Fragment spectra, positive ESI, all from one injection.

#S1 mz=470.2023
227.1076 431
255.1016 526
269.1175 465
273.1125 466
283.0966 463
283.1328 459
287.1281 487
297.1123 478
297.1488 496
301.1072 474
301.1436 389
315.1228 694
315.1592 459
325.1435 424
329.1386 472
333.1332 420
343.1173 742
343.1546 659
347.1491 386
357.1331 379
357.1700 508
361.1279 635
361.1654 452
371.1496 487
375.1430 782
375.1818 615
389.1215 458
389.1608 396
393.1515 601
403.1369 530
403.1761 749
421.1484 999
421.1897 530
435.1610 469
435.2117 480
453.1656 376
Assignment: Peaks explained: 421.1484 C21H25O9+, 361.1279 C19H21O7+, 357.1700 C21H25O5+, 343.1546 C20H23O5+, 343.1173 C19H19O6+, 255.1016 C16H15O3+. Ion C22H32NO10+, likely [M+NH4]+ of C22H28O10; structure open. Estimated probability 0.96. Observed at 7.6 min.

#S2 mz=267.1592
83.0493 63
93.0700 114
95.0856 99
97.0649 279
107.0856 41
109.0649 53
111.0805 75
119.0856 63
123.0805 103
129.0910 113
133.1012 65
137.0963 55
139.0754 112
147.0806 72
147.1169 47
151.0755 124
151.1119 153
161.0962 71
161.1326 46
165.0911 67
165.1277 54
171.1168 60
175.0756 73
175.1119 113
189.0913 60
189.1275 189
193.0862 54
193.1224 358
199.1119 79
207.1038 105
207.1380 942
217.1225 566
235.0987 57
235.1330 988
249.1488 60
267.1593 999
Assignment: Composition C15H23O4+; not identified further. Estimated probability 1.00. Observed at 7.6 min.

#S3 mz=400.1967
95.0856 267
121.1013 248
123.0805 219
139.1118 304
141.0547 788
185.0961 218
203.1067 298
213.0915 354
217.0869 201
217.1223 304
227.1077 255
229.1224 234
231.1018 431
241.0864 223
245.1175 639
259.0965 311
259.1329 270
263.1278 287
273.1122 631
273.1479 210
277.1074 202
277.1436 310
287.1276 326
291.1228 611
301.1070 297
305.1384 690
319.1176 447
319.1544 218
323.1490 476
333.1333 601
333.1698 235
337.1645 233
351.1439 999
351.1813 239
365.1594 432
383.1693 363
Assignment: Fragments: 351.1439 C18H23O7+, 141.0547 C7H9O3+. Ion C19H30NO8+, likely [M+NH4]+ of C19H26O8; structure open. Estimated probability 0.97. Observed at 7.7 min.

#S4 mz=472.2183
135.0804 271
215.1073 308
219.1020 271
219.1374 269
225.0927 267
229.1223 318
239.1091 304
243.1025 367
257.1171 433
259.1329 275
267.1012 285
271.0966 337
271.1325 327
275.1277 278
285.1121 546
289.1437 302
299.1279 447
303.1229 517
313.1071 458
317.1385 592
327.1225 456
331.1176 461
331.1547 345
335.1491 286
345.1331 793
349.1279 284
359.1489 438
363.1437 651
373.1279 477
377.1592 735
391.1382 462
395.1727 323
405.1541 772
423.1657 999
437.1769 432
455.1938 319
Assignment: Peaks explained: 423.1657 C21H27O9+, 405.1541 C21H25O8+, 345.1331 C19H21O6+. Ion C22H34NO10+, likely [M+NH4]+ of C22H30O10; structure open. Estimated probability 0.97. Observed at 7.6 min.

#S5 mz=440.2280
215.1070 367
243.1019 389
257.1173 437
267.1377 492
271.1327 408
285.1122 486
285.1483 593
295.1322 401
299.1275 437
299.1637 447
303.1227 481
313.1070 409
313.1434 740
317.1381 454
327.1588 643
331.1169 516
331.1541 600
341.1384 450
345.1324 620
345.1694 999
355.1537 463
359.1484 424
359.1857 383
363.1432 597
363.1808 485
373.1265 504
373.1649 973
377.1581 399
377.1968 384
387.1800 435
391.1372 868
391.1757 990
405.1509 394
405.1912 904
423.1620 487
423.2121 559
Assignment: Ion C22H34NO8+, likely [M+NH4]+ of C22H30O8; structure open. Estimated probability 0.99. Observed at 7.7 min.

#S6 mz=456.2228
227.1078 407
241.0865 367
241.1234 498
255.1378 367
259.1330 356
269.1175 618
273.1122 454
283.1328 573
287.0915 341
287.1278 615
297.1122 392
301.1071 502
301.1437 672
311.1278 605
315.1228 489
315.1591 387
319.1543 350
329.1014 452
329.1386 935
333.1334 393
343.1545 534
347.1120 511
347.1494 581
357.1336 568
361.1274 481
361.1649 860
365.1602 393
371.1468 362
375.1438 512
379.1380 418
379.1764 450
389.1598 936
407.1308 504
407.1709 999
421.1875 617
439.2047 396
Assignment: Ion C22H34NO9+, likely [M+NH4]+ of C22H30O9; structure open. Estimated probability 0.99. Observed at 7.6 min.

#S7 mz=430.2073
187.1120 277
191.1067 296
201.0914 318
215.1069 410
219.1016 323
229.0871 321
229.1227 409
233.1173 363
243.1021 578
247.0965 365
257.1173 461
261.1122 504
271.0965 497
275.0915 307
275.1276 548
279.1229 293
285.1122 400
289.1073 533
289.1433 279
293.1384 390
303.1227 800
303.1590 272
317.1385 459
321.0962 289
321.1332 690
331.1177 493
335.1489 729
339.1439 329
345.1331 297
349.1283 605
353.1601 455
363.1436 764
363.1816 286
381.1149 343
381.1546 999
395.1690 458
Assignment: Fragment formulas: 381.1546 C19H25O8+, 303.1227 C17H19O5+. Ion C20H32NO9+, likely [M+NH4]+ of C20H28O9; structure open. Estimated probability 0.98. Observed at 7.5 min.

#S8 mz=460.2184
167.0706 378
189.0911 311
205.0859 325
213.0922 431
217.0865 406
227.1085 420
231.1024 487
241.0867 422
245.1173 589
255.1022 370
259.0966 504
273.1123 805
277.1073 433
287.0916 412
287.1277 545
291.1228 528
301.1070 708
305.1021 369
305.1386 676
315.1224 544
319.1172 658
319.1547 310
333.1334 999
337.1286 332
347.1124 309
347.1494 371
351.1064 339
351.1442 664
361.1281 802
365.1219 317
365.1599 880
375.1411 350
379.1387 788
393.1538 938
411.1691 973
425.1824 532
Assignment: Ion C21H34NO10+, likely [M+NH4]+ of C21H30O10; structure open. Estimated probability 0.90. Observed at 7.6 min.

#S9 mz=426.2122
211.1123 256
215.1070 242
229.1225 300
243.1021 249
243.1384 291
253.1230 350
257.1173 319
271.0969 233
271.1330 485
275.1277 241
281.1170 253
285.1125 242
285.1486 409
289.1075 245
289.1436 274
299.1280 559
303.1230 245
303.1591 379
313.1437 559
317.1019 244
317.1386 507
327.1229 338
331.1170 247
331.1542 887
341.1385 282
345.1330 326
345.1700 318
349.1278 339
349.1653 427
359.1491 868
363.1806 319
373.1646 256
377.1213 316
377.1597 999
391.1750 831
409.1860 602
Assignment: Main product ions: 377.1597 C20H25O7+, 331.1542 C19H23O5+. Ion C21H32NO8+, likely [M+NH4]+ of C21H28O8; structure open. Estimated probability 0.97. Observed at 7.6 min.

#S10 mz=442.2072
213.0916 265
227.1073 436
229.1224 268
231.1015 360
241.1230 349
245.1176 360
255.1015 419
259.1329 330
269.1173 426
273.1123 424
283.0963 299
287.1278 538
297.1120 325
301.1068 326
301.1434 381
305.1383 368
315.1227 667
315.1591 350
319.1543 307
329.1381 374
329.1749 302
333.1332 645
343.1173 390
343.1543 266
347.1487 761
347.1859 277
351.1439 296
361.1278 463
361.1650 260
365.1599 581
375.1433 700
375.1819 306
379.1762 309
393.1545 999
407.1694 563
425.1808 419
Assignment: Ion C21H32NO9+, likely [M+NH4]+ of C21H28O9; structure open. Estimated probability 0.98. Observed at 7.6 min.

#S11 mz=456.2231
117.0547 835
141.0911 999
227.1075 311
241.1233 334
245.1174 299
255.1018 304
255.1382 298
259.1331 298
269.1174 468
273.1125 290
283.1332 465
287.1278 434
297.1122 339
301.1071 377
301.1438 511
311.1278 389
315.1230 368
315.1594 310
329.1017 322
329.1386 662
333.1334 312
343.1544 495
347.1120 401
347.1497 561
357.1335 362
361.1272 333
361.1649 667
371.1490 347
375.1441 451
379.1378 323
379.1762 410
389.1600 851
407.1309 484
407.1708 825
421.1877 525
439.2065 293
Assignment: Assigned ions: 389.1600 C21H25O7+, 141.0911 C8H13O2+, 117.0547 C5H9O3+. Ion C22H34NO9+, likely [M+NH4]+ of C22H30O9; structure open. Estimated probability 0.97. Observed at 7.7 min.

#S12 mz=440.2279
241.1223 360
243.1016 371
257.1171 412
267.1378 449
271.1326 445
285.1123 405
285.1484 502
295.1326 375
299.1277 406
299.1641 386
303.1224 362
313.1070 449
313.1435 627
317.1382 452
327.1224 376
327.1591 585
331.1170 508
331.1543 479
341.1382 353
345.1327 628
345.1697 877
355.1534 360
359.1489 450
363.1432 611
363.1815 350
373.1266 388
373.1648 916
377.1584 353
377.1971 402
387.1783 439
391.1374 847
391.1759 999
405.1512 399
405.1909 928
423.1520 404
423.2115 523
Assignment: Ion C22H34NO8+, likely [M+NH4]+ of C22H30O8; structure open. Estimated probability 0.99. Observed at 7.6 min.

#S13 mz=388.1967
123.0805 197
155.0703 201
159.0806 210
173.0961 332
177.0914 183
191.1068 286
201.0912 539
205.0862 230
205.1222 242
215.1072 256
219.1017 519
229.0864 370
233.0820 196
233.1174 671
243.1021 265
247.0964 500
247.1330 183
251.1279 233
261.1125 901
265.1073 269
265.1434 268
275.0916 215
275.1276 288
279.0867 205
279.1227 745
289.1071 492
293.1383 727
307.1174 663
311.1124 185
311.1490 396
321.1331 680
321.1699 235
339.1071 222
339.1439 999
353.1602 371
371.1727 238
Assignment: Peaks explained: 339.1439 C17H23O7+, 293.1383 C16H21O5+, 279.1227 C15H19O5+, 261.1125 C15H17O4+. Ion C18H30NO8+, likely [M+NH4]+ of C18H26O8; structure open. Estimated probability 0.98. Observed at 7.6 min.

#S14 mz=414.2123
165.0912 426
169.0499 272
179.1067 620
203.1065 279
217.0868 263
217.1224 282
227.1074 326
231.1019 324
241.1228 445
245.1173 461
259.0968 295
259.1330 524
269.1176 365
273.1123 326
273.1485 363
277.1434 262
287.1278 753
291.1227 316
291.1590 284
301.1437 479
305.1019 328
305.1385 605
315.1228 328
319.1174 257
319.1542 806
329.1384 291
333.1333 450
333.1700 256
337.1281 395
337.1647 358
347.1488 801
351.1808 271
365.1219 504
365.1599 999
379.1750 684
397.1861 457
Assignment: Peaks explained: 365.1599 C19H25O7+, 347.1488 C19H23O6+, 319.1542 C18H23O5+, 287.1278 C17H19O4+. Ion C20H32NO8+, likely [M+NH4]+ of C20H28O8; structure open. Estimated probability 0.97. Observed at 7.6 min.

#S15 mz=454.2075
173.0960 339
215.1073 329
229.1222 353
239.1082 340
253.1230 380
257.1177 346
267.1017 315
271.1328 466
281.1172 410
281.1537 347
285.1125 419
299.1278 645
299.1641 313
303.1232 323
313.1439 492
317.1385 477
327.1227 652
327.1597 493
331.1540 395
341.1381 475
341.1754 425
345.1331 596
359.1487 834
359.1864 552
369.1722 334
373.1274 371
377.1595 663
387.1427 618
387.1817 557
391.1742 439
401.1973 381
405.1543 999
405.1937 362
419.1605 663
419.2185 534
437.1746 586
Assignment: Fragments: 405.1543 C21H25O8+, 377.1595 C20H25O7+, 359.1487 C20H23O6+. Ion C22H32NO9+, likely [M+NH4]+ of C22H28O9; structure open. Estimated probability 0.98. Observed at 7.7 min.

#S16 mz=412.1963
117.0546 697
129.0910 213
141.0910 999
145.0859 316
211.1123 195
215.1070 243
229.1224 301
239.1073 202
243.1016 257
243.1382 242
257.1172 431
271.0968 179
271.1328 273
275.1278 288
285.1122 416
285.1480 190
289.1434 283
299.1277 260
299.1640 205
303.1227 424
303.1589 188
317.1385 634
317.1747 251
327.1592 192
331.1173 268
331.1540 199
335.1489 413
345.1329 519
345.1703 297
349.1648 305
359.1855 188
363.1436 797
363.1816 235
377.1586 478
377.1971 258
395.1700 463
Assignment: Ion C20H30NO8+, likely [M+NH4]+ of C20H26O8; structure open. Estimated probability 0.92. Observed at 7.6 min.

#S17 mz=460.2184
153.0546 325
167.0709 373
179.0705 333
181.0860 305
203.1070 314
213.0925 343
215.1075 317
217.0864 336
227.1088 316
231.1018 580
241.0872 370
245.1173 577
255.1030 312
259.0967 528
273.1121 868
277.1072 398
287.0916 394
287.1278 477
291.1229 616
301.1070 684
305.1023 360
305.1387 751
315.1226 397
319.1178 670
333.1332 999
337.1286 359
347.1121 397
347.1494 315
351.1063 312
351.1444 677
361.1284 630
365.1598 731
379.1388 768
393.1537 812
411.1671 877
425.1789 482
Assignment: Ion C21H34NO10+, likely [M+NH4]+ of C21H30O10; structure open. Estimated probability 0.90. Observed at 7.7 min.

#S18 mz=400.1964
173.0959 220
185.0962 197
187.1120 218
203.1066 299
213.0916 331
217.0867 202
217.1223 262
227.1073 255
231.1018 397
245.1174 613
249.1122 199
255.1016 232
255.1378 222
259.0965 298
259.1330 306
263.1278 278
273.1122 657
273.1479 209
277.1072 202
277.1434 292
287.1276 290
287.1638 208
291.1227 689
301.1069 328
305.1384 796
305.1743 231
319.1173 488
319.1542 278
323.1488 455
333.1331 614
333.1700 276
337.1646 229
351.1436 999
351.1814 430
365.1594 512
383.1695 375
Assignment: Ion C19H30NO8+, likely [M+NH4]+ of C19H26O8; structure open. Estimated probability 0.98. Observed at 7.6 min.

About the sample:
Source given for the study: Ocean Environmental Samples
MS platform: Q Exactive
Method: Q Exactive
Dataset: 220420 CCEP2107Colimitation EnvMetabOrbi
Tags: Ocean
